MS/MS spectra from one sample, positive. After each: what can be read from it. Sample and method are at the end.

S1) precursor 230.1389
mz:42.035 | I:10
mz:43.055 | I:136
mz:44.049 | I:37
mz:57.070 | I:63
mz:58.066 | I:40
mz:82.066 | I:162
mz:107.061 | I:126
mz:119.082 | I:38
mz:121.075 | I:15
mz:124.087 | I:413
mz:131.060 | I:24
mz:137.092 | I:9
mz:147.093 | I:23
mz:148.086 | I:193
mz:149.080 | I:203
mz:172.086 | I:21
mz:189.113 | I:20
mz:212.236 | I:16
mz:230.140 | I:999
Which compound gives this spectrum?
Ion formula C12H16N5+; adduct and structure open. Class: Diazines. (p = 0.94). RT = 107.3 min.
Peak formulas, by exact mass: 43.055 = C3H7+ | 44.049 = C2H6N+ | 57.070 = C4H9+ | 58.066 = C3H8N+ | 82.066 = C5H8N+ | 107.061 = C6H7N2+ | 124.087 = C6H10N3+ | 131.060 = C8H7N2+ loss of C4H9N3 | 148.086 = C8H10N3+ loss of C4H6N2 | 172.086 = C10H10N3+ loss of C2H6N2 | 189.113 = C10H13N4+ loss of C2H3N | 230.140 = C12H16N5+ precursor

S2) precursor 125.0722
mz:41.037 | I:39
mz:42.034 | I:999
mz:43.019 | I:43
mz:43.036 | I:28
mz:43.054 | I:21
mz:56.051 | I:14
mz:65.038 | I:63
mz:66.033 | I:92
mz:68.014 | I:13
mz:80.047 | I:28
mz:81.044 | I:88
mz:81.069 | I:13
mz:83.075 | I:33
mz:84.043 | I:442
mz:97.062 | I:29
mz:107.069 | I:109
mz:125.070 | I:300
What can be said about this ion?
Ion formula C6H9N2O+; adduct and structure open. (p = 0.91). RT = 107.7 min.
Peak formulas, by exact mass: 42.034 = C2H4N+ loss of C4H5NO | 65.038 = C5H5+ loss of CH4N2O | 66.033 = C4H4N+ loss of C2H5NO | 81.044 = C4H5N2+ loss of C2H4O | 84.043 = C4H6NO+ loss of C2H3N | 125.070 = C6H9N2O+ precursor

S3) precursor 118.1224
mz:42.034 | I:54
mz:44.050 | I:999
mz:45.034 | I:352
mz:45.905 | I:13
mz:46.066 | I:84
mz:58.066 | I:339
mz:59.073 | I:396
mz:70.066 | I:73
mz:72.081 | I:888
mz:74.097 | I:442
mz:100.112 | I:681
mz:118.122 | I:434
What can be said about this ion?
N,N-Diethylethanolamine, C6H15NO, [M+H]+, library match (level 2). SMILES CCN(CC)CCO. Belongs to Organonitrogen compounds. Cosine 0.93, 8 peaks. RT = 107.2 min.
Peak formulas, by exact mass: 44.050 = C2H6N+ loss of C4H10O | 45.034 = C2H5O+ loss of C4H11N | 46.066 = C2H8N+ loss of C4H8O | 58.066 = C3H8N+ loss of C3H8O | 70.066 = C4H8N+ loss of C2H8O | 72.081 = C4H10N+ loss of C2H6O | 74.097 = C4H12N+ loss of C2H4O | 100.112 = C6H14N+ loss of H2O | 118.122 = C6H16NO+ precursor

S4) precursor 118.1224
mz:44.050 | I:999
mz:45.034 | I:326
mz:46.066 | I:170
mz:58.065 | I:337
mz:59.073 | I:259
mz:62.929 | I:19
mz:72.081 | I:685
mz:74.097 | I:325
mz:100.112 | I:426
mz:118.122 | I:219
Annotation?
N,N-Diethylethanolamine, C6H15NO, [M+H]+, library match (level 2). SMILES CCN(CC)CCO. Compound class: Organic nitrogen compounds / Organonitrogen compounds. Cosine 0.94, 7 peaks. RT = 107.7 min.
Peak formulas, by exact mass: 44.050 = C2H6N+ loss of C4H10O | 45.034 = C2H5O+ loss of C4H11N | 46.066 = C2H8N+ loss of C4H8O | 58.065 = C3H8N+ loss of C3H8O | 72.081 = C4H10N+ loss of C2H6O | 74.097 = C4H12N+ loss of C2H4O | 100.112 = C6H14N+ loss of H2O | 118.122 = C6H16NO+ precursor

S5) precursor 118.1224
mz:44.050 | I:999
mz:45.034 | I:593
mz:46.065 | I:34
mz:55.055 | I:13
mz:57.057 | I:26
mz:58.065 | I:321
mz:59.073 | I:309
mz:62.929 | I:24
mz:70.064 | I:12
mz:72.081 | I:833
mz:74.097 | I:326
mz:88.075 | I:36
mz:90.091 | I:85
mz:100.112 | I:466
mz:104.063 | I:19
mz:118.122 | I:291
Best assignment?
Putatively N,N-Diethylethanolamine (C6H15NO, [M+H]+): CCN(CC)CCO. (Organonitrogen compounds). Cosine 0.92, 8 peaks. RT = 107.8 min.
Peak formulas, by exact mass: 44.050 = C2H6N+ loss of C4H10O | 45.034 = C2H5O+ loss of C4H11N | 46.065 = C2H8N+ loss of C4H8O | 58.065 = C3H8N+ loss of C3H8O | 70.064 = C4H8N+ loss of C2H8O | 72.081 = C4H10N+ loss of C2H6O | 74.097 = C4H12N+ loss of C2H4O | 100.112 = C6H14N+ loss of H2O | 118.122 = C6H16NO+ precursor

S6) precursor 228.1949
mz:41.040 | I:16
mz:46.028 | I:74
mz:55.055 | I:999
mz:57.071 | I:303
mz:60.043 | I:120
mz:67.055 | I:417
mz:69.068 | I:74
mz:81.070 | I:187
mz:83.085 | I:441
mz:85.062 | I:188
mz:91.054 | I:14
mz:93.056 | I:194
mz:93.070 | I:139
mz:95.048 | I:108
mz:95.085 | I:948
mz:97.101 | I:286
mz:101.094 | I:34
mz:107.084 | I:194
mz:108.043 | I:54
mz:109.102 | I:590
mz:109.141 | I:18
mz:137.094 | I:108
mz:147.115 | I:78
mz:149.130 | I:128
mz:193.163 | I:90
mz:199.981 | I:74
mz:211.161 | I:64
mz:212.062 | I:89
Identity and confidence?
Ion formula C13H26NO2+; adduct and structure open. (p = 0.98). RT = 107.3 min.
Structure candidates for C13H25NO2 [M+H]+, most likely first: 13-aminotridec-8-enoic acid, NCCCCC=CCCCCCCC(=O)O, p=0.18 | not listed, p=0.82
Peak formulas, by exact mass: 46.028 = CH4NO+ | 55.055 = C4H7+ | 57.071 = C4H9+ | 60.043 = C2H6NO+ | 67.055 = C5H7+ | 81.070 = C6H9+ | 83.085 = C6H11+ | 93.070 = C7H9+ | 95.048 = C6H7O+ | 95.085 = C7H11+ | 97.101 = C7H13+ | 107.084 = C8H11+ | 109.102 = C8H13+

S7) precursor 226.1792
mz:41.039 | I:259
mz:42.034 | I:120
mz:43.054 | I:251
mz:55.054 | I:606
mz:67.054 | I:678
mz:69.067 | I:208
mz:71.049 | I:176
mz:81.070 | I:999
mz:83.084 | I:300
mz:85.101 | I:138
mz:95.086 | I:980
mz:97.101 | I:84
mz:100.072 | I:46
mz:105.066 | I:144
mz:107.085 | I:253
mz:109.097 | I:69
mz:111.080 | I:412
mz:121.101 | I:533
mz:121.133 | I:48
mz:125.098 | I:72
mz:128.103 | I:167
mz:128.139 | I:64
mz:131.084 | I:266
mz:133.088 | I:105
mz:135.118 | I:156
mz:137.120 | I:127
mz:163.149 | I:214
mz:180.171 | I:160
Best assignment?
Ion formula C13H24NO2+; adduct and structure open. (p = 1.00). RT = 107.5 min.
Peak formulas, by exact mass: 41.039 = C3H5+ | 42.034 = C2H4N+ | 43.054 = C3H7+ | 55.054 = C4H7+ | 67.054 = C5H7+ | 71.049 = C4H7O+ | 81.070 = C6H9+ | 85.101 = C6H13+ | 95.086 = C7H11+ | 97.101 = C7H13+ | 107.085 = C8H11+ | 111.080 = C7H11O+ | 121.101 = C9H13+ | 163.149 = C12H19+ loss of CH5NO2

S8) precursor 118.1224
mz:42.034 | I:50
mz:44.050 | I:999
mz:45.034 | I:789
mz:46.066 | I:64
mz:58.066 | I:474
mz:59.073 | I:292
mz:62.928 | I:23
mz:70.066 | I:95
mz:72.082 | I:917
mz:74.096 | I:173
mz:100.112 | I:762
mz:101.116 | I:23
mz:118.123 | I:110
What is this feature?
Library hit: N,N-Diethylethanolamine; C6H15NO; [M+H]+; CCN(CC)CCO. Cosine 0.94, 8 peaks. RT = 107.2 min.
Peak formulas, by exact mass: 44.050 = C2H6N+ loss of C4H10O | 45.034 = C2H5O+ loss of C4H11N | 46.066 = C2H8N+ loss of C4H8O | 58.066 = C3H8N+ loss of C3H8O | 70.066 = C4H8N+ loss of C2H8O | 72.082 = C4H10N+ loss of C2H6O | 74.096 = C4H12N+ loss of C2H4O | 100.112 = C6H14N+ loss of H2O | 118.123 = C6H16NO+ precursor

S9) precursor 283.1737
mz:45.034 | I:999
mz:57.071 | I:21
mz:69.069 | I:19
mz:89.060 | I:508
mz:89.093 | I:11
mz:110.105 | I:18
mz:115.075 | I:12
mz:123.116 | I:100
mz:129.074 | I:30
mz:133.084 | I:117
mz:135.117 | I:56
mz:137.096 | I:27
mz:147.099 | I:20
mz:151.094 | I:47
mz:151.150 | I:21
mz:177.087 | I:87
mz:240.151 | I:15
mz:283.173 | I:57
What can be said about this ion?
[M+H]+ of C12H26O7: Hexaethylene glycol, OCCOCCOCCOCCOCCOCCO, or an isomer much like it. Class: Organooxygen compounds. (p = 0.94). RT = 107.3 min.
Structure candidates for C12H26O7 [M+H]+, most likely first: Hexaethylene glycol, OCCOCCOCCOCCOCCOCCO, p=0.47 | not listed, p=0.53
Peak formulas, by exact mass: 45.034 = C2H5O+ | 89.060 = C4H9O2+ | 123.116 = C9H15+ | 135.117 = C10H15+ | 283.173 = C12H27O7+ precursor

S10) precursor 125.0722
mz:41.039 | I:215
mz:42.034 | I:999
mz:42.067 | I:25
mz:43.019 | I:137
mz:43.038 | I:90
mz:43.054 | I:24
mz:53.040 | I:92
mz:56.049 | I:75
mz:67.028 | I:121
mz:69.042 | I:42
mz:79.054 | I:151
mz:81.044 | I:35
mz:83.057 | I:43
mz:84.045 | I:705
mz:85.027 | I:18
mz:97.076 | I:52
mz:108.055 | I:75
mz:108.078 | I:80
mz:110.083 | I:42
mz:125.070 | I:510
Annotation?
Ion formula C6H9N2O+; adduct and structure open. (p = 0.91). RT = 107.2 min.
Peak formulas, by exact mass: 41.039 = C3H5+ loss of C3H4N2O | 42.034 = C2H4N+ loss of C4H5NO | 43.019 = C2H3O+ loss of C4H6N2 | 56.049 = C3H6N+ loss of C3H3NO | 67.028 = C3H3N2+ loss of C3H6O | 84.045 = C4H6NO+ loss of C2H3N | 97.076 = C5H9N2+ loss of CO | 125.070 = C6H9N2O+ precursor

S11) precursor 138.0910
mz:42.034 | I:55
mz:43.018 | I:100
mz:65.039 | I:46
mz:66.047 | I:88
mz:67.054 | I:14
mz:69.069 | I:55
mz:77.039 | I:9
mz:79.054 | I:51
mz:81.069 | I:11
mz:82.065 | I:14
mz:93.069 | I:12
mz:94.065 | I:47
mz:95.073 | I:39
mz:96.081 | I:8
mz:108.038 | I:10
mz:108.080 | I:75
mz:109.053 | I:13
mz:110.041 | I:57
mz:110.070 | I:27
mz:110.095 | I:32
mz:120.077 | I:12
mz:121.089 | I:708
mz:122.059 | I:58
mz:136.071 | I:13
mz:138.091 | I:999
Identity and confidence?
Ion formula C8H12NO+; adduct and structure open. (p = 0.99). RT = 107.2 min.
Structure candidates, most likely first: 2,4,6-Trimethylpyridine 1-oxide, Cc1cc(C)[n+]([O-])c(C)c1 as [M+H]+, p=0.17 | 1-hydroxy-3,4,5-trimethylpyridin-1-ium, Cc1c[n+](O)cc(C)c1C as [M]+, p=0.09 | 1-hydroxy-2,3,4-trimethylpyridin-1-ium, Cc1cc[n+](O)c(C)c1C as [M]+, p=0.09 | 1-hydroxy-2,3,6-trimethylpyridin-1-ium, Cc1ccc(C)[n+](O)c1C as [M]+, p=0.08 | 2,4,5-trimethyl-1-oxidopyridin-1-ium, Cc1cc(C)[n+]([O-])cc1C as [M+H]+, p=0.04 | not listed, p=0.53
Peak formulas, by exact mass: 42.034 = C2H4N+ loss of C6H8O | 43.018 = C2H3O+ loss of C6H9N | 65.039 = C5H5+ loss of C3H7NO | 69.069 = C5H9+ loss of C3H3NO | 79.054 = C6H7+ loss of C2H5NO | 94.065 = C6H8N+ loss of C2H4O | 108.080 = C7H10N+ loss of CH2O | 122.059 = C7H8NO+ loss of CH4 | 138.091 = C8H12NO+ precursor

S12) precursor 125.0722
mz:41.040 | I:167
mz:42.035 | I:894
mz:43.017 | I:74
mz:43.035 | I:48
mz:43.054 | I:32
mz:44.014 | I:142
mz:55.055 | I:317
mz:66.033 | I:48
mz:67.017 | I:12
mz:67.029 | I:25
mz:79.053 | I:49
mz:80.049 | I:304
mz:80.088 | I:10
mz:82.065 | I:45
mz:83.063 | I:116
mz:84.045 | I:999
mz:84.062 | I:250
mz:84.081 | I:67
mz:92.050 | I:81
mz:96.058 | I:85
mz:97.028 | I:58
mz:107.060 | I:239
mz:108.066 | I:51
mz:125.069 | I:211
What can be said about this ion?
Ion formula C6H9N2O+; adduct and structure open. (p = 0.91). RT = 107.8 min.
Peak formulas, by exact mass: 41.040 = C3H5+ loss of C3H4N2O | 42.035 = C2H4N+ loss of C4H5NO | 43.017 = C2H3O+ loss of C4H6N2 | 44.014 = CH2NO+ loss of C5H7N | 55.055 = C4H7+ loss of C2H2N2O | 66.033 = C4H4N+ loss of C2H5NO | 80.049 = C5H6N+ loss of CH3NO | 82.065 = C5H8N+ loss of HNCO | 84.045 = C4H6NO+ loss of C2H3N | 107.060 = C6H7N2+ loss of H2O

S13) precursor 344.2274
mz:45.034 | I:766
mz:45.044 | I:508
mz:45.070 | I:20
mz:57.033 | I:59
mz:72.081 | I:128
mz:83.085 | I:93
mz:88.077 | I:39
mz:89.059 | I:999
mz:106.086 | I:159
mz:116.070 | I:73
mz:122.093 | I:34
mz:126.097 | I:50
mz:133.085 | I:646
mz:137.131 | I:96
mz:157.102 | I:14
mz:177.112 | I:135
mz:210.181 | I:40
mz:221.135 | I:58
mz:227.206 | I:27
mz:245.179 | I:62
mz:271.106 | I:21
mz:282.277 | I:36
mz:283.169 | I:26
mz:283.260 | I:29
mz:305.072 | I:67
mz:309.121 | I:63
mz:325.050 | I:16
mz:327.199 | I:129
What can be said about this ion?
[M+NH4]+ of C14H30O8: heptaethylene glycol, OCCOCCOCCOCCOCCOCCOCCO. Class: Organooxygen compounds. (p = 0.94). RT = 107.1 min.
Structure candidates for C14H30O8 [M+NH4]+, most likely first: heptaethylene glycol, OCCOCCOCCOCCOCCOCCOCCO, p=0.94 | not listed, p=0.06
Peak formulas, by exact mass: 45.034 = C2H5O+ | 57.033 = C3H5O+ | 83.085 = C6H11+ | 89.059 = C4H9O2+ | 133.085 = C6H13O3+ | 177.112 = C8H17O4+ | 327.199 = C14H31O8+ loss of NH3

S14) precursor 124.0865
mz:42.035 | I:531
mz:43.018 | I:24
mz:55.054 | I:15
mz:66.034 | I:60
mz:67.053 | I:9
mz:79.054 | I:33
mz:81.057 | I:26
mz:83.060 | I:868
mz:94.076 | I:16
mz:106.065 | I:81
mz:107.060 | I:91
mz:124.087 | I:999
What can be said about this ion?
Ion formula C6H10N3+; adduct and structure open. Possibly formed in the source. (p = 1.00). RT = 107.8 min.
Peak formulas, by exact mass: 42.035 = C2H4N+ loss of C4H6N2 | 66.034 = C4H4N+ loss of C2H6N2 | 83.060 = C4H7N2+ loss of C2H3N | 107.060 = C6H7N2+ loss of NH3 | 124.087 = C6H10N3+ precursor

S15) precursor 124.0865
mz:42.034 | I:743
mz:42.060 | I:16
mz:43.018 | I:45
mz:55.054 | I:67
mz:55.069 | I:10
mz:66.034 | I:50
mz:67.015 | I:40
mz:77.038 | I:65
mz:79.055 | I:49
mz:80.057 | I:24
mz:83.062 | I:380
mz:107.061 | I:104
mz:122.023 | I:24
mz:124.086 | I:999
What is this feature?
Ion formula C6H10N3+; adduct and structure open. Possibly formed in the source. (p = 1.00). RT = 107.2 min.
Peak formulas, by exact mass: 42.034 = C2H4N+ loss of C4H6N2 | 55.054 = C4H7+ loss of C2H3N3 | 66.034 = C4H4N+ loss of C2H6N2 | 107.061 = C6H7N2+ loss of NH3 | 124.086 = C6H10N3+ precursor

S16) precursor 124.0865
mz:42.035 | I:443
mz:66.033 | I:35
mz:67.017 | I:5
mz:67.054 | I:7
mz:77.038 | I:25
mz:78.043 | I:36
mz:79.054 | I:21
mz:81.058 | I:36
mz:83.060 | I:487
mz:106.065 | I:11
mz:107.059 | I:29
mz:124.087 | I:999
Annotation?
Ion formula C6H10N3+; adduct and structure open. Possibly formed in the source. (p = 1.00). RT = 107.2 min.
Peak formulas, by exact mass: 42.035 = C2H4N+ loss of C4H6N2 | 66.033 = C4H4N+ loss of C2H6N2 | 83.060 = C4H7N2+ loss of C2H3N | 124.087 = C6H10N3+ precursor

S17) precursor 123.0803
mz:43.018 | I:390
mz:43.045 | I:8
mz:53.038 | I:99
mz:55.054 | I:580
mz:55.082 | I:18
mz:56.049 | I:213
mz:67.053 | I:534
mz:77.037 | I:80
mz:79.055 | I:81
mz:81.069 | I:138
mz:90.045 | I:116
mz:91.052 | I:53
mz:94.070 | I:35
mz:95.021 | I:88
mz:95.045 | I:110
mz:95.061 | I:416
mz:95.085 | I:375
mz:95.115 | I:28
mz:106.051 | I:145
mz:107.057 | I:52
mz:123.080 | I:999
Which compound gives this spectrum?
Ion formula C8H11O+; adduct and structure open. (p = 0.97). RT = 107.6 min.
Structure candidates for C8H10O [M+H]+, most likely first: tricyclo[3.2.1.03,6]octan-4-one, O=C1C2CC3CC1C2C3, p=0.08 | spiro[bicyclo[2.2.1]hept-2-ene-7,2'-oxirane], C1=CC2CCC1C21CO1, p=0.07 | 7-methylbicyclo[3.2.0]hept-3-en-6-one, CC1C(=O)C2C=CCC12, p=0.05 | not listed, p=0.80
Peak formulas, by exact mass: 43.018 = C2H3O+ loss of C6H8 | 53.038 = C4H5+ loss of C4H6O | 55.054 = C4H7+ loss of C4H4O | 67.053 = C5H7+ loss of C3H4O | 77.037 = C6H5+ loss of C2H6O | 79.055 = C6H7+ loss of C2H4O | 81.069 = C6H9+ loss of C2H2O | 95.085 = C7H11+ loss of CO | 123.080 = C8H11O+ precursor

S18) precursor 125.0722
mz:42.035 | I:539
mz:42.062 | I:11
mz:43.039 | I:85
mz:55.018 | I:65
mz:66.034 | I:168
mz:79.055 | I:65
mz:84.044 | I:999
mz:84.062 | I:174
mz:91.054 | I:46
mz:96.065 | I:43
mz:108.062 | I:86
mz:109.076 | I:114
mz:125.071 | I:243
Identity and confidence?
Ion formula C6H9N2O+; adduct and structure open. (p = 0.91). RT = 107.1 min.
Peak formulas, by exact mass: 42.035 = C2H4N+ loss of C4H5NO | 55.018 = C3H3O+ loss of C3H6N2 | 66.034 = C4H4N+ loss of C2H5NO | 84.044 = C4H6NO+ loss of C2H3N | 125.071 = C6H9N2O+ precursor

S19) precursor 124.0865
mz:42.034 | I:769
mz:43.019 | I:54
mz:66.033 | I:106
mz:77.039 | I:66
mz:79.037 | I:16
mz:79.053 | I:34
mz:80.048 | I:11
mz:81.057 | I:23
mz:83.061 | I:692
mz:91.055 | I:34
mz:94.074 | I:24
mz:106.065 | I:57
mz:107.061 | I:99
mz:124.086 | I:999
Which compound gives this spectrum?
Ion formula C6H10N3+; adduct and structure open. (p = 1.00). RT = 107.8 min.
Peak formulas, by exact mass: 42.034 = C2H4N+ loss of C4H6N2 | 66.033 = C4H4N+ loss of C2H6N2 | 83.061 = C4H7N2+ loss of C2H3N | 107.061 = C6H7N2+ loss of NH3 | 124.086 = C6H10N3+ precursor

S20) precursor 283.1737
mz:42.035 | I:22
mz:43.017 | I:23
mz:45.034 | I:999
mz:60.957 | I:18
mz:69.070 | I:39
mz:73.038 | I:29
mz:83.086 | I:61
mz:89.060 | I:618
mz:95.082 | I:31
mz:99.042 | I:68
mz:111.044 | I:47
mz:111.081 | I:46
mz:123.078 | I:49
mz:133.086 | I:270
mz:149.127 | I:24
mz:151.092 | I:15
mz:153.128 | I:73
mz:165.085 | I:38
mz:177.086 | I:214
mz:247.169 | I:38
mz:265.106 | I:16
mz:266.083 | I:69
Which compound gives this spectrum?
[M+H]+ of C12H26O7: Hexaethylene glycol, OCCOCCOCCOCCOCCOCCO, or an isomer much like it. Class: Organooxygen compounds. (p = 0.92). RT = 107.3 min.
Structure candidates for C12H26O7 [M+H]+, most likely first: Hexaethylene glycol, OCCOCCOCCOCCOCCOCCO, p=0.47 | not listed, p=0.53
Peak formulas, by exact mass: 45.034 = C2H5O+ | 83.086 = C6H11+ | 89.060 = C4H9O2+ | 111.044 = C6H7O2+ | 111.081 = C7H11O+ | 133.086 = C6H13O3+ | 153.128 = C10H17O+

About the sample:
Source: Homo sapiens
Mass spectrometer: 6545 Q-TOF LC/MS
Dataset: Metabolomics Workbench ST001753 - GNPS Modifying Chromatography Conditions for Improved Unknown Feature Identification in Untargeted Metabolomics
Keywords: GNPS
